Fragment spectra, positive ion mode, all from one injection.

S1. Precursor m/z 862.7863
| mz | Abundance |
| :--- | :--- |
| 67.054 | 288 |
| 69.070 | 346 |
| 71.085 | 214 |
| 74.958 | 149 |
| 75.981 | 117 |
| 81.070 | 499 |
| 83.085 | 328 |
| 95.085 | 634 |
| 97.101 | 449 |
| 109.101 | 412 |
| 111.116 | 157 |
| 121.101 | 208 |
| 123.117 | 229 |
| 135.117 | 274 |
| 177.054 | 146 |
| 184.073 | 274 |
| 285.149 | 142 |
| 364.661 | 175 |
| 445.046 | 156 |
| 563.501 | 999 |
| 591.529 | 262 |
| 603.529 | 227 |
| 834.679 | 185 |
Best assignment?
Tentative composition C54H104NO6+. RT 15.1 min.
Annotated peaks: 563.501: C36H67O4+; 285.149: C18H21O3+; 184.073: C9H12O4+•; 177.054: C10H9O3+; 135.117: C10H15+; 123.117: C9H15+; 121.101: C9H13+; 111.116: C8H15+; 109.101: C8H13+; 97.101: C7H13+; 95.085: C7H11+; 83.085: C6H11+; 81.070: C6H9+; 71.085: C5H11+; 69.070: C5H9+; 67.054: C5H7+

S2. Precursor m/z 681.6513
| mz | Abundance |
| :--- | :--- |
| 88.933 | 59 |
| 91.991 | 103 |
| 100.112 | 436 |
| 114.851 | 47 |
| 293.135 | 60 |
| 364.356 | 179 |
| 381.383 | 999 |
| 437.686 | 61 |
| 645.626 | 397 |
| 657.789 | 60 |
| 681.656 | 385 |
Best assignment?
Likely formula C42H84N2O4 ([M+H]+, ion C42H85N2O4+). Likely class: Fatty Acyls. (p = 0.97). RT 15.4 min.
Ranked candidates for C42H84N2O4 [M+H]+: CCCCCCC(O)CCCCCCCCCCC(=O)NCCCCCCNC(=O)CCCCCCCCCCC(O)CCCCCC: 30%; not listed: 70%
Annotated peaks: 681.656: C42H85N2O4+ (precursor); 645.626: C42H81N2O2+; 381.383: C24H49N2O+; 364.356: C24H46NO+; 100.112: C6H14N+

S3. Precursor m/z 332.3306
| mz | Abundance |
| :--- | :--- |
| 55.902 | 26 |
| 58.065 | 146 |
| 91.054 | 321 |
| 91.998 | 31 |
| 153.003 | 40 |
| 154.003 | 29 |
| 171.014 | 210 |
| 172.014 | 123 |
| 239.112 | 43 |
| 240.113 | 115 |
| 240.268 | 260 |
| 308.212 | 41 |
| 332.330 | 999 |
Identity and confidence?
[M]+ of C23H42N: Benzyl-dimethyl-tetradecylammonium, CCCCCCCCCCCCCC[N+](C)(C)Cc1ccccc1, or an isomer much like it. Likely class: Benzene and substituted derivatives. (p = 0.98). RT 15.3 min.
Ranked candidates for C23H42N [M]+: Benzyl-dimethyl-tetradecylammonium, CCCCCCCCCCCCCC[N+](C)(C)Cc1ccccc1: 48%; not listed: 52%
Annotated peaks: 332.330: C23H42N+ (precursor); 240.268: C16H34N+; 91.054: C7H7+; 58.065: C3H8N+

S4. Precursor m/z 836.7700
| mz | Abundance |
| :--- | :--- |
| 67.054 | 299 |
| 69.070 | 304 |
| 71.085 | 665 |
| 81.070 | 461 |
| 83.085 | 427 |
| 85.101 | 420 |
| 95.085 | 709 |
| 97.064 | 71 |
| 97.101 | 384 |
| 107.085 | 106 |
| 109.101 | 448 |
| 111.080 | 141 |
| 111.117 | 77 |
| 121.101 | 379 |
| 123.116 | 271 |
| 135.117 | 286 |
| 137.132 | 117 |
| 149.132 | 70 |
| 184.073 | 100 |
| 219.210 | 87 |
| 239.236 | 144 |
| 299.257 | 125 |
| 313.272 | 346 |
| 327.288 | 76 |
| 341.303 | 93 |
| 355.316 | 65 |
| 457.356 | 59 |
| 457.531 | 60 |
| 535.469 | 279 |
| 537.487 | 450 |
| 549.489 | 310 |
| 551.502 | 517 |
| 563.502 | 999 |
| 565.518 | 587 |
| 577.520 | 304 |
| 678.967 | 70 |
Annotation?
Lipid: TG 49:1 (C52H98O6, [M+NH4]+). Sum composition; the individual chains are not resolved. RT 15.4 min.
Annotated peaks: 577.520: C37H69O4+; 565.518: C36H69O4+; 563.502: C36H67O4+; 551.502: C35H67O4+; 549.489: C35H65O4+; 537.487: C34H65O4+; 535.469: C34H63O4+; 341.303: C21H41O3+; 327.288: C20H39O3+; 313.272: C19H37O3+; 299.257: C18H35O3+; 239.236: C16H31O+; 219.210: C16H27+; 149.132: C11H17+; 137.132: C10H17+; 135.117: C10H15+; 123.116: C9H15+; 121.101: C9H13+; 111.117: C8H15+; 111.080: C7H11O+; 109.101: C8H13+; 107.085: C8H11+; 97.101: C7H13+; 97.064: C6H9O+; 95.085: C7H11+; 85.101: C6H13+; 83.085: C6H11+; 81.070: C6H9+; 71.085: C5H11+; 69.070: C5H9+; 67.054: C5H7+

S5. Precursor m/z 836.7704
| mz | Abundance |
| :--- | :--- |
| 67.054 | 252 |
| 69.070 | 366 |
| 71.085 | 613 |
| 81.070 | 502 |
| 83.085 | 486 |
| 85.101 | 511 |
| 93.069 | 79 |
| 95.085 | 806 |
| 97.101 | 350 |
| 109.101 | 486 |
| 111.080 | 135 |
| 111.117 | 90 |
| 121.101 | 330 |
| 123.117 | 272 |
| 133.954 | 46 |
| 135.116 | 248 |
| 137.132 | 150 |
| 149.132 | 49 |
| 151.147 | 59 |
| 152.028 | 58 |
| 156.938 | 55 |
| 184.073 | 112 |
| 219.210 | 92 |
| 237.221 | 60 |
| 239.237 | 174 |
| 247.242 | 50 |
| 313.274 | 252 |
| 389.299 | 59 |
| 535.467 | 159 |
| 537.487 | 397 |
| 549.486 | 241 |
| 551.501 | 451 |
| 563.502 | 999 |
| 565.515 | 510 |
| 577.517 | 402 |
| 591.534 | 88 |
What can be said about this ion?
triacylglycerol; TG 49:1; C52H98O6; [M+NH4]+. Sum composition; the individual chains are not resolved. RT 15.2 min.
Annotated peaks: 591.534: C38H71O4+; 577.517: C37H69O4+; 563.502: C36H67O4+; 551.501: C35H67O4+; 549.486: C35H65O4+; 537.487: C34H65O4+; 313.274: C19H37O3+; 247.242: C18H31+; 239.237: C16H31O+; 237.221: C16H29O+; 219.210: C16H27+; 151.147: C11H19+; 149.132: C11H17+; 137.132: C10H17+; 135.116: C10H15+; 123.117: C9H15+; 121.101: C9H13+; 111.117: C8H15+; 111.080: C7H11O+; 109.101: C8H13+; 97.101: C7H13+; 95.085: C7H11+; 93.069: C7H9+; 85.101: C6H13+; 83.085: C6H11+; 81.070: C6H9+; 71.085: C5H11+; 69.070: C5H9+; 67.054: C5H7+

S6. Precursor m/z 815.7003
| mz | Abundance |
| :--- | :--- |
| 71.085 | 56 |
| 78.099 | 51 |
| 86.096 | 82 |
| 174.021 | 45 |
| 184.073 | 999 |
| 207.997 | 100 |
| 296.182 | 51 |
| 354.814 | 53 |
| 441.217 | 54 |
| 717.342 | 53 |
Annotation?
SM 42:1;O2, C47H95N2O6P, [M+H]+; sphingomyelin by its class-specific fragments. RT 15.2 min.
Annotated peaks: 184.073: C5H15NO4P+; 86.096: C5H12N+; 71.085: C5H11+

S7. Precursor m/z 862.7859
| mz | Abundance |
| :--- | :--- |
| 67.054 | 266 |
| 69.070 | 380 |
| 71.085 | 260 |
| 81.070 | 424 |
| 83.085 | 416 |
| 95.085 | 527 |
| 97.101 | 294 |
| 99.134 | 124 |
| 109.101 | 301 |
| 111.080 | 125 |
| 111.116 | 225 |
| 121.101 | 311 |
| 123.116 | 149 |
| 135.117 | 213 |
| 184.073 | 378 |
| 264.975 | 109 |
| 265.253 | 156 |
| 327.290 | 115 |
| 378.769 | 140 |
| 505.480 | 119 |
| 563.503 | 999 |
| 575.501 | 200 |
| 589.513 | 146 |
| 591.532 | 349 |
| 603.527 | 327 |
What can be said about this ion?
Lipid: TG 51:2 (C54H100O6, [M+NH4]+). RT 15.3 min.
Annotated peaks: 591.532: C38H71O4+; 575.501: C37H67O4+; 563.503: C36H67O4+; 327.290: C23H37N+•; 265.253: C18H33O+; 135.117: C10H15+; 123.116: C9H15+; 121.101: C9H13+; 111.116: C8H15+; 111.080: C7H11O+; 109.101: C8H13+; 97.101: C7H13+; 95.085: C7H11+; 83.085: C6H11+; 81.070: C6H9+; 71.085: C5H11+; 69.070: C5H9+; 67.054: C5H7+

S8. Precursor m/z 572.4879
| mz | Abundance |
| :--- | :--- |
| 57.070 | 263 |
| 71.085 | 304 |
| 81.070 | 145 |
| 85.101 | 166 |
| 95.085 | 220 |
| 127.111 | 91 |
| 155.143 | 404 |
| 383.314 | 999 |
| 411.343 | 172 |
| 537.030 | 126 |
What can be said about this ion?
triacylglycerol; TG 30:0; C33H62O6; [M+NH4]+. RT 15.3 min.
Annotated peaks: 383.314: C23H43O4+; 155.143: C10H19O+; 127.111: C8H15O+; 95.085: C7H11+; 85.101: C6H13+; 81.070: C6H9+; 71.085: C5H11+; 57.070: C4H9+

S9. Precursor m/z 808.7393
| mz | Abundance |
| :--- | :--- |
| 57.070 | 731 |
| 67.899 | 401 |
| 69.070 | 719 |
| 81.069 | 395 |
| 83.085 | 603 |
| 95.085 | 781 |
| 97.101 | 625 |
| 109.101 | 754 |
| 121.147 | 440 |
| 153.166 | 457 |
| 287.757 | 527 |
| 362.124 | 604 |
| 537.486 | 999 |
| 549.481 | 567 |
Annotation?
Tentative composition C50H98NO6+. RT 15.3 min.
Annotated peaks: 537.486: C34H65O4+; 109.101: C8H13+; 97.101: C7H13+; 95.085: C7H11+; 83.085: C6H11+; 81.069: C6H9+; 69.070: C5H9+; 57.070: C4H9+

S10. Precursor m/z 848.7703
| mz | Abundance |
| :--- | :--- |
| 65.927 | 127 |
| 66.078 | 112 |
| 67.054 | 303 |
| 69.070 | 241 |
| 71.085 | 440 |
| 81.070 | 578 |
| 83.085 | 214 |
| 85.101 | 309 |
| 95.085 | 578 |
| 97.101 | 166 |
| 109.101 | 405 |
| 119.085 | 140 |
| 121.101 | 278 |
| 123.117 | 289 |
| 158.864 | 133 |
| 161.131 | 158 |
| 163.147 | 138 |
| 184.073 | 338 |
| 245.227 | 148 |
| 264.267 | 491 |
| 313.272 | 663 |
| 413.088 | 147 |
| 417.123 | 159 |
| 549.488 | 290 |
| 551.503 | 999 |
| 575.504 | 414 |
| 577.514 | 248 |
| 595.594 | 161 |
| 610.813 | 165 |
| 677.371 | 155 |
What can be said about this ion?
Precursor ion composition C53H102NO6+; no structure assigned. RT 15.2 min.
Annotated peaks: 575.504: C37H67O4+; 551.503: C35H67O4+; 549.488: C35H65O4+; 313.272: C19H37O3+; 264.267: C18H34N+; 184.073: C9H12O4+•; 163.147: C12H19+; 161.131: C12H17+; 123.117: C9H15+; 121.101: C9H13+; 119.085: C9H11+; 109.101: C8H13+; 97.101: C7H13+; 95.085: C7H11+; 85.101: C6H13+; 83.085: C6H11+; 81.070: C6H9+; 71.085: C5H11+; 69.070: C5H9+; 67.054: C5H7+

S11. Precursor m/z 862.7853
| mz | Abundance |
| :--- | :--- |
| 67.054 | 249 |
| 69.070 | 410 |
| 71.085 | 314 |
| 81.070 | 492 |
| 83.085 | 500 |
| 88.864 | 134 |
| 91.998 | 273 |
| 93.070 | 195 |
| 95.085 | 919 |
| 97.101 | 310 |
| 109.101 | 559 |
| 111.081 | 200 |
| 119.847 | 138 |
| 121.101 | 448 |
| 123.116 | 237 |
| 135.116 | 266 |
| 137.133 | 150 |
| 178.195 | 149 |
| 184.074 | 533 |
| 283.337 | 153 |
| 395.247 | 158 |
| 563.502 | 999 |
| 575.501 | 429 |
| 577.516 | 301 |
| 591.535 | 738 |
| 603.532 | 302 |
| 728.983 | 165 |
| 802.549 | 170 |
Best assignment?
Formula only (level 4): ion C54H104NO6+; adduct uncertain. RT 15.5 min.
Annotated peaks: 603.532: C39H71O4+; 591.535: C38H71O4+; 577.516: C37H69O4+; 575.501: C37H67O4+; 563.502: C36H67O4+; 184.074: C9H12O4+•; 137.133: C10H17+; 135.116: C10H15+; 123.116: C9H15+; 121.101: C9H13+; 111.081: C7H11O+; 109.101: C8H13+; 97.101: C7H13+; 95.085: C7H11+; 93.070: C7H9+; 91.998: CH2NO4+; 83.085: C6H11+; 81.070: C6H9+; 71.085: C5H11+; 69.070: C5H9+; 67.054: C5H7+

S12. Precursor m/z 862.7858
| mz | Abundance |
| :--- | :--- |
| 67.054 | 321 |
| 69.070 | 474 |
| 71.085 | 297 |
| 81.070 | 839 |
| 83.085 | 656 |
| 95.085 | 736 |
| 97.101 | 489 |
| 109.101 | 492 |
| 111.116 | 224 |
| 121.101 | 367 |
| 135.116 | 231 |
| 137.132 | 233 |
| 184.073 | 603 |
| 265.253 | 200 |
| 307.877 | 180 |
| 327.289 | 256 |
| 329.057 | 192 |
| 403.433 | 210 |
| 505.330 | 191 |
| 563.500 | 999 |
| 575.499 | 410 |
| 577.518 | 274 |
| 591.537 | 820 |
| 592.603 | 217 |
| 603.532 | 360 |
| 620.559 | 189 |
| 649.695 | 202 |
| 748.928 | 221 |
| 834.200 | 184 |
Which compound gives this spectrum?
The ion is best explained as C54H104NO6+. RT 15.4 min.
Annotated peaks: 620.559: C39H74NO4+; 603.532: C39H71O4+; 592.603: C39H78NO2+; 577.518: C37H69O4+; 563.500: C36H67O4+; 327.289: C20H39O3+; 265.253: C18H33O+; 184.073: C9H12O4+•; 137.132: C10H17+; 135.116: C10H15+; 121.101: C9H13+; 111.116: C8H15+; 109.101: C8H13+; 97.101: C7H13+; 95.085: C7H11+; 83.085: C6H11+; 81.070: C6H9+; 71.085: C5H11+; 69.070: C5H9+; 67.054: C5H7+

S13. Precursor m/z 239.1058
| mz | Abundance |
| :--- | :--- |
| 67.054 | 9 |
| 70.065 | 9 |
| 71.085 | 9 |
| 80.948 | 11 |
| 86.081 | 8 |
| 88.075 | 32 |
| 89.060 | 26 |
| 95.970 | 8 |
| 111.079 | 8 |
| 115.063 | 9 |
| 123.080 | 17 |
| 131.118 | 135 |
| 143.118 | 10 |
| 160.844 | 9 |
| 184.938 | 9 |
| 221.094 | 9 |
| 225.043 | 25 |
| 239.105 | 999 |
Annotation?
[M+H]+ of C8H18N2O4S: 4-(2-Hydroxyethyl)-1-piperazineethanesulfonic acid, O=S(=O)(O)CCN1CCN(CCO)CC1. Likely class: Diazinanes. (p = 0.94). RT 15.3 min.
Ranked candidates for C8H18N2O4S [M+H]+: 4-(2-Hydroxyethyl)-1-piperazineethanesulfonic acid, O=S(=O)(O)CCN1CCN(CCO)CC1: 94%; not listed: 6%
Annotated peaks: 239.105: C8H19N2O4S+ (precursor); 221.094: C8H17N2O3S+; 143.118: C7H15N2O+ (piece *CN1CCN(CCO)CC1); 131.118: C6H15N2O+ (piece *N1CCN(CCO)CC1); 123.080: C8H11O+; 89.060: C4H9O2+; 88.075: C4H10NO+; 71.085: C5H11+; 70.065: C4H8N+; 67.054: C5H7+

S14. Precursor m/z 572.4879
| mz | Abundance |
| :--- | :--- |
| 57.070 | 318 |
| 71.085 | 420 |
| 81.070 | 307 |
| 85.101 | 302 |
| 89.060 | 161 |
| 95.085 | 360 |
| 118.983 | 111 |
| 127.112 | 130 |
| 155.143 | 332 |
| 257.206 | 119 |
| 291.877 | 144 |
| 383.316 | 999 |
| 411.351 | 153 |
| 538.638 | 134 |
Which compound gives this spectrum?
triacylglycerol; TG 30:0; C33H62O6; [M+NH4]+. RT 15.4 min.
Annotated peaks: 383.316: C23H43O4+; 155.143: C10H19O+; 127.112: C8H15O+; 95.085: C7H11+; 85.101: C6H13+; 81.070: C6H9+; 71.085: C5H11+; 57.070: C4H9+

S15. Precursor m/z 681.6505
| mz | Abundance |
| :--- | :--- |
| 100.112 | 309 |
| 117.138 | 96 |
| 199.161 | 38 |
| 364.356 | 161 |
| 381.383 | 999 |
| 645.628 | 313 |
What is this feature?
Likely formula C42H84N2O4 ([M+H]+, ion C42H85N2O4+). Likely class: Fatty Acyls. (p = 0.99). RT 15.3 min.
Ranked candidates for C42H84N2O4 [M+H]+: CCCCCCC(O)CCCCCCCCCCC(=O)NCCCCCCNC(=O)CCCCCCCCCCC(O)CCCCCC: 30%; not listed: 70%
Annotated peaks: 645.628: C42H81N2O2+; 381.383: C24H49N2O+; 364.356: C24H46NO+; 117.138: C6H17N2+; 100.112: C6H14N+

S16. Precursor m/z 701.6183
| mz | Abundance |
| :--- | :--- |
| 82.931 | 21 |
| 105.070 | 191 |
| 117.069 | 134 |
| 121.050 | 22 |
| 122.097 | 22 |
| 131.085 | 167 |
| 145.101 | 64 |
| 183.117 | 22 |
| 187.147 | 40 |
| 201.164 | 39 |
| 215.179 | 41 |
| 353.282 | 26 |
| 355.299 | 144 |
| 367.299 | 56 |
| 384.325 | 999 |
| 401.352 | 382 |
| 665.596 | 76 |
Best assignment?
Tentative composition C44H81N2O4+. (p = 0.67). RT 15.5 min.
Ranked candidates for C44H80N2O4 [M+H]+: CCCCCCC(O)CCCCCCCCCCC(=O)NCc1cccc(CNC(=O)CCCCCCCCCCC(O)CCCCCC)c1: 47%; not listed: 53%
Annotated peaks: 665.596: C44H77N2O2+; 401.352: C26H45N2O+; 384.325: C26H42NO+; 367.299: C26H39O+; 355.299: C25H39O+; 215.179: C16H23+; 145.101: C11H13+; 131.085: C10H11+; 117.069: C9H9+; 105.070: C8H9+

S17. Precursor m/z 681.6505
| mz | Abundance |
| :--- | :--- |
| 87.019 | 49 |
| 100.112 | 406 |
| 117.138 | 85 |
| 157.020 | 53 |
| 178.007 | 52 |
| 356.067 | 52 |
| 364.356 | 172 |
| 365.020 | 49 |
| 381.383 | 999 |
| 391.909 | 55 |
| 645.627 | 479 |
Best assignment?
The ion is C42H85N2O4+. Likely class: Fatty Acyls. (p = 1.00). RT 15.2 min.
Annotated peaks: 645.627: C42H81N2O2+; 381.383: C24H49N2O+; 364.356: C24H46NO+; 117.138: C6H17N2+; 100.112: C6H14N+; 87.019: C2H3N2O2+

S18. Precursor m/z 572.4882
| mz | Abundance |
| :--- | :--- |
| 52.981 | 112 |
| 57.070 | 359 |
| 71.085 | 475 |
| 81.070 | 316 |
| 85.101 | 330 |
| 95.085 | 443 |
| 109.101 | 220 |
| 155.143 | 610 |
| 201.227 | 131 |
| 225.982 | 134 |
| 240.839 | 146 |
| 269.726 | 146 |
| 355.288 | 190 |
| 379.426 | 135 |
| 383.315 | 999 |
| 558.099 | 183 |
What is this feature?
triacylglycerol; TG 30:0; C33H62O6; [M+NH4]+. RT 15.1 min.
Annotated peaks: 383.315: C23H43O4+; 155.143: C10H19O+; 109.101: C8H13+; 95.085: C7H11+; 85.101: C6H13+; 81.070: C6H9+; 71.085: C5H11+; 57.070: C4H9+

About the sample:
Organism or sample type: Homo sapiens
Instrument: Thermo Q Exactive Orbitrap
Time: 24 hours
Strain: A549
Genotype: wild type
Material: lung cancer cells
Method: reversed phase C18, positive mode
This injection: sample source: A549 cell line
Study: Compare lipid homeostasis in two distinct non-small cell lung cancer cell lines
